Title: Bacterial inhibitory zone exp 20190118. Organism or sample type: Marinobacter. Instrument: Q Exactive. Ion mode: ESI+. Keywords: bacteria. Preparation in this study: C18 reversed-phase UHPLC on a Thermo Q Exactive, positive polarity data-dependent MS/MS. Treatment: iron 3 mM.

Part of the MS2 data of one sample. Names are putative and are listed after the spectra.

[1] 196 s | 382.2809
ion 79.054: 4 C6H7+, ion 97.065: 20 C6H9O+, ion 101.060: 5 C5H9O2+
ion 107.049: 9 C7H7O+, ion 115.075: 100 C6H11O2+, ion 117.091: 39 C6H13O2+
ion 173.118: 5 C9H17O3+, ion 175.133: 14 C9H19O3+, ion 231.160: 9
ion 244.847: 4
[2] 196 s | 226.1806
ion 81.070: 46 C6H9+, ion 83.086: 10 C6H11+, ion 100.112: 91 C6H14N+
ion 127.075: 26 C7H11O2+ (loss of C6H13N), ion 131.085: 7 C10H11+ (loss of C3H13NO2), ion 144.102: 8 C7H14NO2+ (loss of C6H10)
ion 145.086: 12, ion 150.099: 7, ion 191.106: 8
ion 226.180: 100 C13H24NO2+ precursor
[3] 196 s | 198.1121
ion 83.086: 30 C6H11+, ion 84.045: 25 C4H6NO+, ion 88.076: 9 C4H10NO+
ion 91.054: 9 C7H7+, ion 98.024: 100 C4H4NO2+, ion 99.008: 9 C4H3O3+ (loss of C6H13N)
ion 116.034: 9 C4H6NO3+ (loss of C6H10), ion 116.071: 28 C5H10NO2+ (loss of C5H6O), ion 180.102: 73 C10H14NO2+ (loss of H2O)
ion 198.112: 29 C10H16NO3+ precursor
[4] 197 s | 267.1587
ion 79.054: 67 C6H7+, ion 119.086: 65 C9H11+, ion 131.086: 98 C10H11+
ion 136.112: 70, ion 145.101: 79 C11H13+, ion 147.117: 88 C11H15+
ion 171.117: 100 C13H15+ (loss of C2H8O4), ion 181.110: 67, ion 189.127: 89 C13H17O+ (loss of C2H6O3)
ion 191.107: 76 C12H15O2+ (loss of C3H8O2)
[5] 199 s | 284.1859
ion 97.065: 53 C6H9O+, ion 117.070: 71 C9H9+, ion 145.101: 58 C11H13+
ion 147.117: 54 C11H15+, ion 171.117: 65 C13H15+, ion 189.128: 61 C13H17O+ (loss of C2H9NO3)
ion 191.106: 65 C12H15O2+ (loss of C3H11NO2), ion 207.138: 66 C13H19O2+ (loss of C2H7NO2), ion 249.149: 67 C15H21O3+ (loss of H2O + NH3)
ion 267.159: 100 C15H23O4+ (loss of NH3)
[6] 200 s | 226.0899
ion 81.070: 9 C6H9+, ion 100.112: 18, ion 127.075: 6 C7H11O2+ (loss of C4H5NS)
ion 208.079: 100 C11H14NOS+ (loss of H2O)
[7] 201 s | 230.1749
ion 119.049: 28 C8H7O+, ion 121.101: 26 C9H13+, ion 137.096: 32 C9H13O+ (loss of C3H11NO2)
ion 149.133: 29 C11H17+ (loss of CH7NO3), ion 166.159: 11 C11H20N+ (loss of CH2O2 + H2O), ion 177.127: 38 C12H17O+ (loss of 2 H2O + NH3)
ion 195.138: 100 C12H19O2+ (loss of H2O + NH3), ion 212.165: 46 C12H22NO2+ (loss of H2O), ion 213.091: 21
ion 213.148: 13 C12H21O3+ (loss of NH3)
[8] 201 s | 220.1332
ion 83.086: 6 C6H11+, ion 95.049: 7 C6H7O+, ion 121.028: 28 C7H5O2+ (loss of C6H13N)
ion 138.055: 80 C7H8NO2+ (loss of C6H10), ion 202.122: 7 C13H16NO+ (loss of H2O), ion 220.133: 100 C13H18NO2+ precursor

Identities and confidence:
1 (382.2809): Likely formula C18H36O7 ([M+NH4]+, ion C18H40NO7+). Class: Organooxygen compounds.
Structure candidates for C18H36O7 [M+NH4]+, most likely first: CC(O)COC(C)COC(C)COC(C)COC(C)COCC1CO1 (in silico), p=7% | CC(O)COC(C)COCC(C)OCC(C)OCC1COC(C)(C)O1, p=4% | CC(=O)COCC(C)OCC(C)OCC(C)OCC(C)OCC(C)O (in silico), p=3% | not listed, p=86%
2 (226.1806): Likely formula C13H23NO2 ([M+H]+, ion C13H24NO2+).
3 (198.1121): Likely formula C10H15NO3 ([M+H]+, ion C10H16NO3+). Confidence 0.93.
Structure candidates for C10H15NO3 [M+H]+, most likely first: 4-(cyclohexylamino)-4-oxobut-2-enoic acid, O=C(O)C=CC(=O)NC1CCCCC1, p=17% | not listed, p=83%
4 (267.1587): Best ion formula, uncertain: C15H23O4+. Confidence 0.80.
5 (284.1859): Likely formula C15H22O4 ([M+NH4]+, ion C15H26NO4+).
6 (226.0899): Likely formula C11H15NO2S ([M+H]+, ion C11H16NO2S+). Confidence 0.75.
Structure candidates for C11H15NO2S [M+H]+, most likely first: 2-(3-hydroxypiperidin-1-yl)-1-thiophen-2-ylethanone, O=C(CN1CCCC(O)C1)c1cccs1, p=17% | not listed, p=83%
7 (230.1749): The ion is C12H24NO3+. Confidence 1.00.
8 (220.1332): Likely formula C13H17NO2 ([M+H]+, ion C13H18NO2+). Class: Benzene and substituted derivatives.
Structure candidates for C13H17NO2 [M+H]+, most likely first: N-cyclohexyl-4-hydroxybenzamide, O=C(NC1CCCCC1)c1ccc(O)cc1, p=10% | N-cyclohexyl-2-hydroxybenzamide, O=C(NC1CCCCC1)c1ccccc1O, p=8% | not listed, p=82%
